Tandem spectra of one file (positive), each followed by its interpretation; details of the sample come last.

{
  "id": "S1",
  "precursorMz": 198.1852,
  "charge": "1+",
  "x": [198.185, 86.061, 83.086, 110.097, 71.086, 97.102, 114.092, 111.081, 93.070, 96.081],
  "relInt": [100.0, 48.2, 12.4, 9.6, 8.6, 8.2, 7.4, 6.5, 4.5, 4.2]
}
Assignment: Ion C12H24NO+, likely [M+H]+ of C12H23NO; structure open. It comes off at 11.6 min.
Annotated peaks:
  71.086 C5H11+ (loss of C7H13NO)
  83.086 C6H11+ (loss of C6H13NO)
  86.061 C4H8NO+ (loss of C8H16)
  93.070 C7H9+ (loss of C5H15NO)
  96.081 C6H10N+ (loss of C6H14O)
  97.102 C7H13+ (loss of C5H11NO)
  110.097 C7H12N+ (loss of C5H12O)
  111.081 C7H11O+ (loss of C5H13N)
  114.092 C6H12NO+ (loss of C6H12)
  198.185 C12H24NO+ (precursor)

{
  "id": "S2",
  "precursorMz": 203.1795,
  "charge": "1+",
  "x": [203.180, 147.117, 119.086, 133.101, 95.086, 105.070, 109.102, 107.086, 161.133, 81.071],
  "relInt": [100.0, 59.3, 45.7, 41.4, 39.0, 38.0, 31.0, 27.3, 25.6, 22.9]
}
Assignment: Composition C15H23+; not identified further. It comes off at 11.9 min.
Annotated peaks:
  81.071 C6H9+ (loss of C9H14)
  95.086 C7H11+ (loss of C8H12)
  105.070 C8H9+ (loss of C7H14)
  107.086 C8H11+ (loss of C7H12)
  109.102 C8H13+ (loss of C7H10)
  119.086 C9H11+ (loss of C6H12)
  133.101 C10H13+ (loss of C5H10)
  147.117 C11H15+ (loss of C4H8)
  161.133 C12H17+ (loss of C3H6)
  203.180 C15H23+ (precursor)

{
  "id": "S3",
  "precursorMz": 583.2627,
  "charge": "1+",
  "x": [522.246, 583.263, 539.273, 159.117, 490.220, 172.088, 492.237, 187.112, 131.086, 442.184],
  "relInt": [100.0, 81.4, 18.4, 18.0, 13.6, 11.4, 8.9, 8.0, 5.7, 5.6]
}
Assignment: Putatively Geldanamycin (C29H40N2O9, [M+Na]+): COc1c(O)cc2c(O)c1C=C(C)CC(OC)C(O)C(C)C=C(C)C(OC(N)=O)C(OC)C=CC=C(C)C(=O)N2. It comes off at 11.2 min.
Annotated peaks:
  131.086 C10H11+
  159.117 C12H15+
  172.088 C12H12O+•
  187.112 C13H15O+
  442.184 C22H29NNaO7+ (loss of C7H11NO2)
  490.220 C27H33NNaO6+ (loss of C2H7NO3)
  492.237 C27H35NNaO6+ (loss of C2H5NO3)
  522.246 C28H37NNaO7+ (loss of CH3NO2)
  539.273 C28H40N2NaO7+ (loss of CO2)
  583.263 C29H40N2NaO9+ (precursor)

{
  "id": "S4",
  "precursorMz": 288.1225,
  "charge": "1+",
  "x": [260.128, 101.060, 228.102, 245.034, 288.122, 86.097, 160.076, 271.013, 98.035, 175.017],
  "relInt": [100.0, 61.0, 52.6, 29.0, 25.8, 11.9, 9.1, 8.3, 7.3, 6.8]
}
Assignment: Composition C16H18NO4+; not identified further. It comes off at 10.6 min.
Annotated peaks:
  86.097 C5H12N+
  101.060 C5H9O2+ (loss of C11H9NO2)
  160.076 C10H10NO+ (loss of C6H8O3)
  228.102 C14H14NO2+ (loss of C2H4O2)
  260.128 C15H18NO3+ (loss of CO)
  288.122 C16H18NO4+ (precursor)

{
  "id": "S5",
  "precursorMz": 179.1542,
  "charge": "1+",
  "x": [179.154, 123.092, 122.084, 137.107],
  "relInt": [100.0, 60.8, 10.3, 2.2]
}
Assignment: Ion C11H19N2+, likely [M+H]+ of C11H18N2; structure open. It comes off at 11.4 min.
Annotated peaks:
  122.084 C7H10N2+•
  123.092 C7H11N2+ (loss of C4H8)
  179.154 C11H19N2+ (precursor)
Chance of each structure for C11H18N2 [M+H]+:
  Cc1cnc(C)c(CCC(C)C)n1: 0.10
  2,5-Dimethyl-3-(2-methylbutyl)pyrazine, CCC(C)Cc1nc(C)cnc1C: 0.05
  none of these: 0.85

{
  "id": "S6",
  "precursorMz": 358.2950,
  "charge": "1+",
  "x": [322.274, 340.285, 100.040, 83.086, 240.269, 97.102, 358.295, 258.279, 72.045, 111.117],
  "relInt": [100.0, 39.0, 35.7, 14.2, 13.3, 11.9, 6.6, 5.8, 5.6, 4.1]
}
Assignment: Composition C20H40NO4+; not identified further. It comes off at 11.8 min.
Annotated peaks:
  72.045 C3H6NO+
  83.086 C6H11+
  97.102 C7H13+
  100.040 C4H6NO2+
  111.117 C8H15+
  240.269 C16H34N+ (loss of C4H6O4)
  258.279 C16H36NO+ (loss of C4H4O3)
  322.274 C20H36NO2+ (loss of 2 H2O)
  340.285 C20H38NO3+ (loss of H2O)
  358.295 C20H40NO4+ (precursor)

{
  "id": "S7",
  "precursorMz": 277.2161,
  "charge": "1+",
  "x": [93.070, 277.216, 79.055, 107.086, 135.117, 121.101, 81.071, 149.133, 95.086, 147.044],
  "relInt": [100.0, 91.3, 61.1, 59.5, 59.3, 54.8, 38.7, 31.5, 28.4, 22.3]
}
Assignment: Composition C18H29O2+; not identified further. It comes off at 11.8 min.
Annotated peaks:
  79.055 C6H7+ (loss of C12H22O2)
  81.071 C6H9+ (loss of C12H20O2)
  93.070 C7H9+ (loss of C11H20O2)
  95.086 C7H11+ (loss of C11H18O2)
  107.086 C8H11+ (loss of C10H18O2)
  121.101 C9H13+ (loss of C9H16O2)
  135.117 C10H15+ (loss of C8H14O2)
  149.133 C11H17+ (loss of C7H12O2)
  277.216 C18H29O2+ (precursor)

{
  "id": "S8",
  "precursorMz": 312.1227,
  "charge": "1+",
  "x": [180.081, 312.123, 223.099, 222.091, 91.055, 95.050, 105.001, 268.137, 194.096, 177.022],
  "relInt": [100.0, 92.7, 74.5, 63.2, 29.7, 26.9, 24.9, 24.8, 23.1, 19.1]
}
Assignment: Composition C18H18NO4+; not identified further. It comes off at 10.6 min.
Annotated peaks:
  91.055 C7H7+
  95.050 C6H7O+
  180.081 C13H10N+ (loss of C5H8O4)
  194.096 C14H12N+ (loss of C4H6O4)
  222.091 C15H12NO+ (loss of C3H6O3)
  223.099 C15H13NO+•
  312.123 C18H18NO4+ (precursor)

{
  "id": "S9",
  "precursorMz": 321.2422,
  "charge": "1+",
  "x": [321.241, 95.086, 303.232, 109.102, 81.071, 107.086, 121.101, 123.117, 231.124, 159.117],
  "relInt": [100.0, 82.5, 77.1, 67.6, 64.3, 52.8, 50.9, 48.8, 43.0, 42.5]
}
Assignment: Formula C20H32O3, ion [M+H]+. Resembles 6-Oxocativic acid (CC1=CC(=O)C2C(C)(C)CCCC2(C)C1CCC(C)CC(=O)O) but not peak for peak; possibly an isomer. Could also be CC1=C(CCC(C)CC(=O)O)C2(C)CCCC(C)(C)C2C(=O)C1. It comes off at 11.7 min.
Annotated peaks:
  81.071 C6H9+
  95.086 C7H11+
  107.086 C8H11+
  109.102 C8H13+
  121.101 C9H13+
  123.117 C9H15+ (loss of C11H18O3)
  159.117 C12H15+ (loss of C8H18O3)
  303.232 C20H31O2+ (loss of H2O)
  321.241 C20H33O3+ (precursor)

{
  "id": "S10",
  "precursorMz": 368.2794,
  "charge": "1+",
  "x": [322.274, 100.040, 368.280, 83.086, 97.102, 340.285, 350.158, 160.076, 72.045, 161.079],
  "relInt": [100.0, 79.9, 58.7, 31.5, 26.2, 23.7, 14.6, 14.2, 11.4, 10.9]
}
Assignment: Composition C21H38NO4+; not identified further. It comes off at 11.9 min.
Annotated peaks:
  72.045 C3H6NO+
  83.086 C6H11+
  97.102 C7H13+
  100.040 C4H6NO2+
  160.076 C10H10NO+
  322.274 C20H36NO2+ (loss of CH2O2)
  340.285 C20H38NO3+ (loss of CO)
  368.280 C21H38NO4+ (precursor)

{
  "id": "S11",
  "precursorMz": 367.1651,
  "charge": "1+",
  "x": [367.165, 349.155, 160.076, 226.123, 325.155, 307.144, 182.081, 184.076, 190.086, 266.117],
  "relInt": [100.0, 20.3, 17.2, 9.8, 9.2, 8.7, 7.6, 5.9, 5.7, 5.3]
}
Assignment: Ion C21H23N2O4+, likely [M+H]+ of C21H22N2O4; structure open. It comes off at 11.6 min.
Annotated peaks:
  160.076 C10H10NO+
  182.081 C9H12NO3+ (loss of C12H11NO)
  184.076 C12H10NO+ (loss of C9H13NO3)
  190.086 C11H12NO2+ (loss of C10H11NO2)
  226.123 C15H16NO+ (loss of C6H7NO3)
  266.117 C17H16NO2+ (loss of C4H7NO2)
  307.144 C19H19N2O2+ (loss of C2H4O2)
  325.155 C19H21N2O3+ (loss of C2H2O)
  349.155 C21H21N2O3+ (loss of H2O)
  367.165 C21H23N2O4+ (precursor)
Chance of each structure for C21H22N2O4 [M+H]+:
  Speradine a, CC(=O)C1=C(O)C2C3C4C(=O)N(C)c5cccc(c54)CC3C(C)(C)N2C1=O: 0.40
  none of these: 0.60

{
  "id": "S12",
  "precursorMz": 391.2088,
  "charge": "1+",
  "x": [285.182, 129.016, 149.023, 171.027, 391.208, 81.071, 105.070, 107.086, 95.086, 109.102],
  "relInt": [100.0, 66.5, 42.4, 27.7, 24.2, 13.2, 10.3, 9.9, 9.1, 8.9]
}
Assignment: Ion C20H32NaO6+, likely [M+Na]+ of C20H32O6; structure open. Likely class: Prenol lipids. It comes off at 11.8 min.
Annotated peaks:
  81.071 C6H9+
  95.086 C7H11+
  105.070 C8H9+
  107.086 C8H11+
  109.102 C8H13+
  129.016 C3H6NaO4+
  149.023 C8H5O3+
  171.027 C5H8NaO5+
  285.182 C17H26NaO2+ (loss of C3H6O4)
  391.208 C20H32NaO6+ (precursor)

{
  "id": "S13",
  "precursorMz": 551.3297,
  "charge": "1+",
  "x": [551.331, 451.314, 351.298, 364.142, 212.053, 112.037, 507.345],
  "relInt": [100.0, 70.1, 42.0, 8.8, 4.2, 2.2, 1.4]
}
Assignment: Ion C27H48N2NaO8+, likely [M+Na]+ of C27H48N2O8; structure open. It comes off at 11.5 min.
Annotated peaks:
  212.053 C7H11NNaO5+
  351.298 C19H40N2NaO2+
  451.314 C23H44N2NaO5+ (loss of C4H4O3)
  551.331 C27H48N2NaO8+ (precursor)

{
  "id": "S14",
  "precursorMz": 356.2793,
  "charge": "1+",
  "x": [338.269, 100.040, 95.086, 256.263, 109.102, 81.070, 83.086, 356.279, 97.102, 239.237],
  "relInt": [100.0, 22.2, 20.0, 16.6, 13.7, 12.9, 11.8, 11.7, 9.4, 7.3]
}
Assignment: Ion C20H38NO4+, likely [M+H]+ of C20H37NO4; structure open. It comes off at 11.9 min.
Annotated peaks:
  81.070 C6H9+
  83.086 C6H11+
  95.086 C7H11+
  97.102 C7H13+
  100.040 C4H6NO2+
  109.102 C8H13+
  239.237 C16H31O+ (loss of C4H7NO3)
  256.263 C16H34NO+ (loss of C4H4O3)
  338.269 C20H36NO3+ (loss of H2O)
  356.279 C20H38NO4+ (precursor)

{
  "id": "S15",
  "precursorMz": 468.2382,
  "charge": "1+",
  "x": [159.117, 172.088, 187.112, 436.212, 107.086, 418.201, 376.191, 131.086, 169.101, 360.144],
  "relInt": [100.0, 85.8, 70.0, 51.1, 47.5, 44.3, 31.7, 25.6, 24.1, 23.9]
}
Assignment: Composition C27H34NO6+; not identified further. It comes off at 11.2 min.
Annotated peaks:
  107.086 C8H11+
  131.086 C10H11+
  159.117 C12H15+
  169.101 C13H13+
  172.088 C12H12O+•
  187.112 C13H15O+
  376.191 C24H26NO3+ (loss of C3H8O3)
  418.201 C26H28NO4+ (loss of CH6O2)
  436.212 C26H30NO5+ (loss of CH4O)
Chance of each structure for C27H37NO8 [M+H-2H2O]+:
  COC1CCC=C(C)C(=O)NC2=CC(=O)C(=O)C(=C2O)C2OC(C(C)C=C(C)C1O)C(OC)CC2C: 0.16
  none of these: 0.84

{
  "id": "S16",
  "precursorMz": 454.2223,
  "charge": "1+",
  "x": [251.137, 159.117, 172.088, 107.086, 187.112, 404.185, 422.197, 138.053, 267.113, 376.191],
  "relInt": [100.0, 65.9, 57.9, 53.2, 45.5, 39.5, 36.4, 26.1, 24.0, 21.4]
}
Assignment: Composition C26H32NO6+; not identified further. It comes off at 10.9 min.
Annotated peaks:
  107.086 C8H11+
  159.117 C12H15+
  172.088 C12H12O+•
  187.112 C13H15O+
  376.191 C24H26NO3+ (loss of C2H6O3)
  404.185 C25H26NO4+ (loss of CH6O2)
  422.197 C25H28NO5+ (loss of CH4O)

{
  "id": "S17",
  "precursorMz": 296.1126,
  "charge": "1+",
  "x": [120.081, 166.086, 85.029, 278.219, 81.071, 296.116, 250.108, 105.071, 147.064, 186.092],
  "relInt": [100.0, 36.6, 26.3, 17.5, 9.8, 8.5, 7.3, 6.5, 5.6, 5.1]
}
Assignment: Ion C14H18NO6+, likely [M+H]+ of C14H17NO6; structure open. It comes off at 11.7 min.
Annotated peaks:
  81.071 C6H9+
  85.029 C4H5O2+
  105.071 C8H9+ (loss of C6H9NO6)
  120.081 C8H10N+ (loss of C6H8O6)
  166.086 C9H12NO2+ (loss of C5H6O4)
  186.092 C12H12NO+ (loss of C2H6O5)
  250.108 C13H16NO4+ (loss of CH2O2)
  296.116 C14H18NO6+ (precursor)
Chance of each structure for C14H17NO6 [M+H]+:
  O=C(CCC(O)C(=O)O)NC(Cc1ccccc1)C(=O)O (in silico): 0.20
  2-[[(1R)-1-carboxy-2-phenylethyl]amino]pentanedioic acid, O=C(O)CCC(NC(Cc1ccccc1)C(=O)O)C(=O)O: 0.03
  none of these: 0.77

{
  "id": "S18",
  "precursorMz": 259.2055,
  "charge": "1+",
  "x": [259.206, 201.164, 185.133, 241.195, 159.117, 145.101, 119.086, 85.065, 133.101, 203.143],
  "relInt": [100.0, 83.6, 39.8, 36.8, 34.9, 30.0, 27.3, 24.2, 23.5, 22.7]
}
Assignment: Composition C18H27O+; not identified further. It comes off at 11.5 min.
Annotated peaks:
  85.065 C5H9O+ (loss of C13H18)
  119.086 C9H11+ (loss of C9H16O)
  133.101 C10H13+ (loss of C8H14O)
  145.101 C11H13+ (loss of C7H14O)
  159.117 C12H15+ (loss of C6H12O)
  185.133 C14H17+ (loss of C4H10O)
  201.164 C15H21+ (loss of C3H6O)
  203.143 C14H19O+ (loss of C4H8)
  241.195 C18H25+ (loss of H2O)
  259.206 C18H27O+ (precursor)

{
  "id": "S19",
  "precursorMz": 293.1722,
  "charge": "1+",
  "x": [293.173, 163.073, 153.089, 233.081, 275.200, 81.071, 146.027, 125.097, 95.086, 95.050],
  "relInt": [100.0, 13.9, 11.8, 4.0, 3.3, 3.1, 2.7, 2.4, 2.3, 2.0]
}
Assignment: Ion C15H26NaO4+, likely [M+Na]+ of C15H26O4; structure open. It comes off at 11.7 min.
Annotated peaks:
  81.071 C6H9+
  95.050 C6H7O+ (loss of C9H19NaO3)
  95.086 C7H11+ (loss of C8H15NaO4)
  125.097 C8H13O+ (loss of C7H13NaO3)
  153.089 C7H14NaO2+ (loss of C8H12O2)
  163.073 C8H12NaO2+ (loss of C7H14O2)
  293.173 C15H26NaO4+ (precursor)

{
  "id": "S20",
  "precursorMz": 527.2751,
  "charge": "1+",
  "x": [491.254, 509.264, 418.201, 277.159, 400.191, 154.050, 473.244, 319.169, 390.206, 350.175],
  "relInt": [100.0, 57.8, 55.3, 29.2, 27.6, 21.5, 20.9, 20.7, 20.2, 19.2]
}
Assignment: Ion C29H39N2O7+, likely [M+H]+ of C29H38N2O7; structure open. It comes off at 11.8 min.
Annotated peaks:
  154.050 C7H8NO3+
  277.159 C20H21O+
  350.175 C22H24NO3+ (loss of C7H15NO4)
  390.206 C25H28NO3+ (loss of C4H11NO4)
  400.191 C26H26NO3+ (loss of C3H13NO4)
  418.201 C26H28NO4+ (loss of C3H11NO3)
  473.244 C29H33N2O4+ (loss of 3 H2O)
  491.254 C29H35N2O5+ (loss of 2 H2O)
  509.264 C29H37N2O6+ (loss of H2O)
Chance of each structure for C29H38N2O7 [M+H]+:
  10-epi-hydroxymaltophilin, CCC1CC2CC3C4CC=CC(=O)NCCC(O)C5NC(=O)C(=C(O)C=CC4CC(=O)C3C2(O)C1C)C5=O: 0.18
  none of these: 0.82

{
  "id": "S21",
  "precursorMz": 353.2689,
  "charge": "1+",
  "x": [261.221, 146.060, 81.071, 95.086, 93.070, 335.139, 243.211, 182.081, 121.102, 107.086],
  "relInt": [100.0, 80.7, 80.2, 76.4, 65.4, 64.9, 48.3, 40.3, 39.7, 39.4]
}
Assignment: Composition C21H37O4+; not identified further. It comes off at 11.6 min.
Annotated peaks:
  81.071 C6H9+
  93.070 C7H9+
  95.086 C7H11+
  107.086 C8H11+
  121.102 C9H13+
  243.211 C18H27+ (loss of C3H10O4)
  261.221 C18H29O+ (loss of C3H8O3)

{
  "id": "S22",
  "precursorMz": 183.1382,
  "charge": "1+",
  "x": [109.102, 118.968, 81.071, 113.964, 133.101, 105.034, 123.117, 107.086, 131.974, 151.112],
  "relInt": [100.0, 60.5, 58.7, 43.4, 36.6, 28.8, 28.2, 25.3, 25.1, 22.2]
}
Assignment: Composition C11H19O2+; not identified further. It comes off at 11.5 min.
Annotated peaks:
  81.071 C6H9+ (loss of C5H10O2)
  107.086 C8H11+ (loss of C3H8O2)
  109.102 C8H13+ (loss of C3H6O2)
  123.117 C9H15+ (loss of C2H4O2)
  133.101 C10H13+ (loss of CH6O2)
  151.112 C10H15O+ (loss of CH4O)

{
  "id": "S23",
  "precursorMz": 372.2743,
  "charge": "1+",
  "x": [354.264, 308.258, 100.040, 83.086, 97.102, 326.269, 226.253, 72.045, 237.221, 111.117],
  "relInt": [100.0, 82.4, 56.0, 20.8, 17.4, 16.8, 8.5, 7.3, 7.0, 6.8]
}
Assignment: Ion C20H38NO5+, likely [M+H]+ of C20H37NO5; structure open. It comes off at 11.5 min.
Annotated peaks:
  72.045 C3H6NO+
  83.086 C6H11+
  97.102 C7H13+
  100.040 C4H6NO2+
  111.117 C8H15+
  226.253 C15H32N+ (loss of C5H6O5)
  237.221 C16H29O+ (loss of C4H9NO4)
  308.258 C19H34NO2+ (loss of CH2O2 + H2O)
  326.269 C19H36NO3+ (loss of CH2O2)
  354.264 C20H36NO4+ (loss of H2O)
Chance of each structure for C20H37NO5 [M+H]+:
  CCCCCCCCCCCCCCC(NC(=O)CCC(=O)O)C(=O)O (in silico): 0.18
  none of these: 0.82

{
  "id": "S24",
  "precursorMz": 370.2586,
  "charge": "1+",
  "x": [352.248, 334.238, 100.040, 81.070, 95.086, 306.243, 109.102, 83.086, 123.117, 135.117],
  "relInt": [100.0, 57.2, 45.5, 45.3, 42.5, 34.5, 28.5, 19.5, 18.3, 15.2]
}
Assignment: Ion C20H36NO5+, likely [M+H]+ of C20H35NO5; structure open. It comes off at 11.1 min.
Annotated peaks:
  81.070 C6H9+
  83.086 C6H11+
  95.086 C7H11+
  100.040 C4H6NO2+
  109.102 C8H13+
  123.117 C9H15+
  135.117 C10H15+
  306.243 C19H32NO2+ (loss of CH2O2 + H2O)
  334.238 C20H32NO3+ (loss of 2 H2O)
  352.248 C20H34NO4+ (loss of H2O)

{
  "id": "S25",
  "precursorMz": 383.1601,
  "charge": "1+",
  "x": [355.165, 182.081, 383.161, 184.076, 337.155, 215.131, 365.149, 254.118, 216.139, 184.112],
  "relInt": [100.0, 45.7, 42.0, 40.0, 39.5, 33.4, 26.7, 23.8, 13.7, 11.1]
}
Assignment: Level 4: C21H22N2O5 | [M+H]+. It comes off at 11.6 min.
Annotated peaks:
  182.081 C9H12NO3+
  184.076 C12H10NO+ (loss of C9H13NO4)
  184.112 C13H14N+ (loss of C8H9NO5)
  215.131 C14H17NO+•
  216.139 C14H18NO+ (loss of C7H5NO4)
  254.118 C16H16NO2+ (loss of C5H7NO3)
  337.155 C20H21N2O3+ (loss of CH2O2)
  355.165 C20H23N2O4+ (loss of CO)
  365.149 C21H21N2O4+ (loss of H2O)
  383.161 C21H23N2O5+ (precursor)

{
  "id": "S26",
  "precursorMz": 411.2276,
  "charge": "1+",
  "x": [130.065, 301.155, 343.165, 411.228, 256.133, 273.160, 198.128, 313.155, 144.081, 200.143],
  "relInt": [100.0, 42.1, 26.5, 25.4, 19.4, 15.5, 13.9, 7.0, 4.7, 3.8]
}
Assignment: Ion C24H31N2O4+, likely [M+H]+ of C24H30N2O4; structure open. It comes off at 11.8 min.
Annotated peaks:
  130.065 C9H8N+
  144.081 C10H10N+
  198.128 C14H16N+
  256.133 C16H18NO2+ (loss of C8H13NO2)
  273.160 C16H21N2O2+ (loss of C8H10O2)
  301.155 C17H21N2O3+ (loss of C7H10O)
  313.155 C18H21N2O3+ (loss of C6H10O)
  343.165 C19H23N2O4+ (loss of C5H8)
  411.228 C24H31N2O4+ (precursor)
Chance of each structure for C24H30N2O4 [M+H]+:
  C=CC(C)(C)C12CC3C(=O)OC(CC(C)C)C(=O)N3C1N(C(C)=O)c1ccccc12: 0.47
  none of these: 0.53

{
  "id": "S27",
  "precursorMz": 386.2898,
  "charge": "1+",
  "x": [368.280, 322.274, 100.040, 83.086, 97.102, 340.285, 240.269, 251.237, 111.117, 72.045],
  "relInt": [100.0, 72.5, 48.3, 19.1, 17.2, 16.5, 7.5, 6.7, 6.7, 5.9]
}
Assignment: Ion C21H40NO5+, likely [M+H]+ of C21H39NO5; structure open. It comes off at 11.9 min.
Annotated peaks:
  72.045 C3H6NO+
  83.086 C6H11+
  97.102 C7H13+
  100.040 C4H6NO2+
  111.117 C8H15+
  240.269 C16H34N+ (loss of C5H6O5)
  251.237 C17H31O+ (loss of C4H9NO4)
  322.274 C20H36NO2+ (loss of CH2O2 + H2O)
  340.285 C20H38NO3+ (loss of CH2O2)
  368.280 C21H38NO4+ (loss of H2O)

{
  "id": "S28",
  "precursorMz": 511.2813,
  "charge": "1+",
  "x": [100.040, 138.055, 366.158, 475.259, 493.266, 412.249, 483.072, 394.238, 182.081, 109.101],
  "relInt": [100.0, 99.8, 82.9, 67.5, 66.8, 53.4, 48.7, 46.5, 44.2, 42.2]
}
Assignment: Ion C29H39N2O6+, likely [M+H]+ of C29H38N2O6; structure open. It comes off at 10.9 min.
Annotated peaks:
  100.040 C4H6NO2+
  109.101 C8H13+
  138.055 C7H8NO2+
  182.081 C9H12NO3+
  366.158 C21H22N2O4+•
  394.238 C25H32NO3+ (loss of C4H7NO3)
  412.249 C25H34NO4+ (loss of C4H5NO2)
  475.259 C29H35N2O4+ (loss of 2 H2O)

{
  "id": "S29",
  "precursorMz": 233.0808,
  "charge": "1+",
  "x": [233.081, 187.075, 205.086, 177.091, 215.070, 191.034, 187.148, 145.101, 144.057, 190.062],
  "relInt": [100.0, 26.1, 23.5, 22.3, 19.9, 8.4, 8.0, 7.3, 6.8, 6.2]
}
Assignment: Ion C13H13O4+, likely [M+H]+ of C13H12O4; structure open. It comes off at 11.1 min.
Annotated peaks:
  144.057 C10H8O+•
  145.101 C11H13+ (loss of C2O4)
  177.091 C11H13O2+ (loss of C2O2)
  187.075 C12H11O2+ (loss of CH2O2)
  190.062 C11H10O3+•
  191.034 C10H7O4+ (loss of C3H6)
  205.086 C12H13O3+ (loss of CO)
  215.070 C13H11O3+ (loss of H2O)
  233.081 C13H13O4+ (precursor)

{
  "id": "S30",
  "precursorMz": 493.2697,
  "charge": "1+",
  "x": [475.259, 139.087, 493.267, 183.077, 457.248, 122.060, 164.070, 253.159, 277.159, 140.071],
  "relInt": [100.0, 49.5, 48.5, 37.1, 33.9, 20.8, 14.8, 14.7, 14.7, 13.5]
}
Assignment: Ion C29H37N2O5+, likely [M+H]+ of C29H36N2O5; structure open. It comes off at 11.7 min.
Annotated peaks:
  122.060 C7H8NO+
  139.087 C7H11N2O+
  140.071 C7H10NO2+
  164.070 C9H10NO2+
  183.077 C8H11N2O3+
  253.159 C18H21O+
  277.159 C20H21O+
  457.248 C29H33N2O3+ (loss of 2 H2O)
  475.259 C29H35N2O4+ (loss of H2O)
  493.267 C29H37N2O5+ (precursor)
Chance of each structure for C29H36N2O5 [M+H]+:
  CC(=O)C1C(C)CC2C1C=CC1C3CC=CC(=O)NCCCc4[nH]c(O)c(c4O)C(=O)C=CC3CC12: 0.34
  none of these: 0.66

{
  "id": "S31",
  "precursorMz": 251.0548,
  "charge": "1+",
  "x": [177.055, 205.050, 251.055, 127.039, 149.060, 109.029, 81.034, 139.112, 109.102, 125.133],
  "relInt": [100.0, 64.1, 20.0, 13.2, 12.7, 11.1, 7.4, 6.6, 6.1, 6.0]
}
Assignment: Ion C12H11O6+, likely [M+H]+ of C12H10O6; structure open. It comes off at 10.6 min.
Annotated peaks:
  81.034 C5H5O+ (loss of C7H6O5)
  109.029 C6H5O2+ (loss of C6H6O4)
  127.039 C6H7O3+ (loss of C6H4O3)
  149.060 C9H9O2+ (loss of C3H2O4)
  177.055 C10H9O3+ (loss of C2H2O3)
  205.050 C11H9O4+ (loss of CH2O2)
  251.055 C12H11O6+ (precursor)
Chance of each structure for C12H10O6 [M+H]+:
  (8-hydroxy-6-methoxy-1-oxoisochromen-3-yl)methyl formate, COc1cc(O)c2c(=O)oc(COC=O)cc2c1: 0.15
  7-ethyl-3,5,6,8-tetrahydroxynaphthalene-1,2-dione, CCc1c(O)c(O)c2c(c1O)C(=O)C(=O)C(O)=C2: 0.06
  2-(8-hydroxy-6-methoxy-1-oxo-1H-isochromen-3-yl)acetic acid, COc1cc(O)c2c(=O)oc(CC(=O)O)cc2c1: 0.04
  none of these: 0.75

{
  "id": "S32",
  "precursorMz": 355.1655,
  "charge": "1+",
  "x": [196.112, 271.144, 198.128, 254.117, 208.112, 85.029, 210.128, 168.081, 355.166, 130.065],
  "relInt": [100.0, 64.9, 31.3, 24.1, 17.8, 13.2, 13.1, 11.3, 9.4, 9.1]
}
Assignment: Ion C20H23N2O4+, likely [M+H]+ of C20H22N2O4; structure open. It comes off at 11.4 min.
Annotated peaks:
  85.029 C4H5O2+
  130.065 C9H8N+
  168.081 C12H10N+ (loss of C8H13NO4)
  196.112 C14H14N+ (loss of C6H9NO4)
  198.128 C14H16N+ (loss of C6H7NO4)
  208.112 C15H14N+ (loss of C5H9NO4)
  210.128 C15H16N+ (loss of C5H7NO4)
  254.117 C16H16NO2+ (loss of C4H7NO2)
  271.144 C16H19N2O2+ (loss of C4H4O2)
  355.166 C20H23N2O4+ (precursor)

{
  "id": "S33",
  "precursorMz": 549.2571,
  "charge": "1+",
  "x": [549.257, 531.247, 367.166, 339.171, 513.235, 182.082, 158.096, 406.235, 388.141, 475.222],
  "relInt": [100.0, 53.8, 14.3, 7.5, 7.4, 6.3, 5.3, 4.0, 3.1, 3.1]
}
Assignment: Ion C29H38N2NaO7+, likely [M+Na]+ of C29H38N2O7; structure open. Another ion of the same compound would help confirm this. It comes off at 11.9 min.
Annotated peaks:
  158.096 C11H12N+
  182.082 C9H12NO3+
  339.171 C20H23N2O3+
  367.166 C21H23N2O4+ (loss of C8H15NaO3)
  388.141 C20H22NO7+ (loss of C9H16NNa)
  406.235 C24H33NNaO3+ (loss of C5H5NO4)
  475.222 C26H32N2NaO5+ (loss of C3H6O2)
  531.247 C29H36N2NaO6+ (loss of H2O)
  549.257 C29H38N2NaO7+ (precursor)

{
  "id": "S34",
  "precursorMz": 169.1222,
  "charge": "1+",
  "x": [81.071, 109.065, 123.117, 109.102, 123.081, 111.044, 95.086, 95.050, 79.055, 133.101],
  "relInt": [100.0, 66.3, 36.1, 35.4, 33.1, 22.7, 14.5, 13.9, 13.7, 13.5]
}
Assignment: Formula only (level 4): ion C10H17O2+; adduct uncertain. It comes off at 11.5 min.
Annotated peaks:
  79.055 C6H7+ (loss of C4H10O2)
  81.071 C6H9+ (loss of C4H8O2)
  95.050 C6H7O+ (loss of C4H10O)
  95.086 C7H11+ (loss of C3H6O2)
  109.065 C7H9O+ (loss of C3H8O)
  109.102 C8H13+ (loss of C2H4O2)
  111.044 C6H7O2+ (loss of C4H10)
  123.081 C8H11O+ (loss of C2H6O)
  123.117 C9H15+ (loss of CH2O2)
  133.101 C10H13+ (loss of 2 H2O)

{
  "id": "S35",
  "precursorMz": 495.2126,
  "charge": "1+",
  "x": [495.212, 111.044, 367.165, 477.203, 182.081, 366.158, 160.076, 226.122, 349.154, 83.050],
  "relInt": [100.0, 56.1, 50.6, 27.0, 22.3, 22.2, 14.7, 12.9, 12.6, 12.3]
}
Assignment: Composition C27H31N2O7+; not identified further. It comes off at 10.8 min.
Annotated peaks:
  83.050 C5H7O+
  111.044 C6H7O2+
  160.076 C10H10NO+
  182.081 C9H12NO3+
  226.122 C15H16NO+
  366.158 C21H22N2O4+•
  367.165 C21H23N2O4+ (loss of C6H8O3)
  477.203 C27H29N2O6+ (loss of H2O)
  495.212 C27H31N2O7+ (precursor)

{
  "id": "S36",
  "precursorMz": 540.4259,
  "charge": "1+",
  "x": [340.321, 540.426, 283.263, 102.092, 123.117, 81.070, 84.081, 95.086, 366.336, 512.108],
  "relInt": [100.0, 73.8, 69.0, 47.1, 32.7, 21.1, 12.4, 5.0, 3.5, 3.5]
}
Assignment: Composition C31H58NO6+; not identified further. It comes off at 11.4 min.
Annotated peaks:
  81.070 C6H9+
  84.081 C5H10N+
  95.086 C7H11+
  102.092 C5H12NO+
  123.117 C9H15+
  283.263 C18H35O2+
  340.321 C21H42NO2+
  540.426 C31H58NO6+ (precursor)

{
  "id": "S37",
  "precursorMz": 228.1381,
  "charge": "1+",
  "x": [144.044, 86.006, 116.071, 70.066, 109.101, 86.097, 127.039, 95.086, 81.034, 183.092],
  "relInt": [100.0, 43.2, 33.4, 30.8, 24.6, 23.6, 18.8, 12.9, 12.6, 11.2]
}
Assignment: Composition C15H18NO+; not identified further. It comes off at 10.7 min.
Annotated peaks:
  70.066 C4H8N+ (loss of C11H10O)
  81.034 C5H5O+ (loss of C10H13N)
  86.097 C5H12N+ (loss of C10H6O)
  95.086 C7H11+ (loss of C8H7NO)
  109.101 C8H13+ (loss of C7H5NO)
  144.044 C9H6NO+ (loss of C6H12)

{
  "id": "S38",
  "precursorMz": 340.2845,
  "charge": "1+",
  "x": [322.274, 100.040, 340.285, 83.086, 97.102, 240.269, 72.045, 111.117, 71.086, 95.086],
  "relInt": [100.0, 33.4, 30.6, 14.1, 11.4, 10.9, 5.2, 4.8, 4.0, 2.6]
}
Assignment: Ion C20H38NO3+, likely [M+H]+ of C20H37NO3; structure open. It comes off at 11.7 min.
Annotated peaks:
  71.086 C5H11+
  72.045 C3H6NO+
  83.086 C6H11+
  97.102 C7H13+
  100.040 C4H6NO2+
  111.117 C8H15+
  240.269 C16H34N+ (loss of C4H4O3)
  322.274 C20H36NO2+ (loss of H2O)
  340.285 C20H38NO3+ (precursor)
Chance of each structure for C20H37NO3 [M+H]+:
  CCCCCCC=CCCCCCCCCNC(=O)CCC(=O)O (in silico): 0.20
  none of these: 0.80

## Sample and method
Organism or sample type: Streptomyces clavuligerus
Strain: ATCC 27064
Study: Streptomyces clavuligerus Lab
Tags: Specialized metabolites
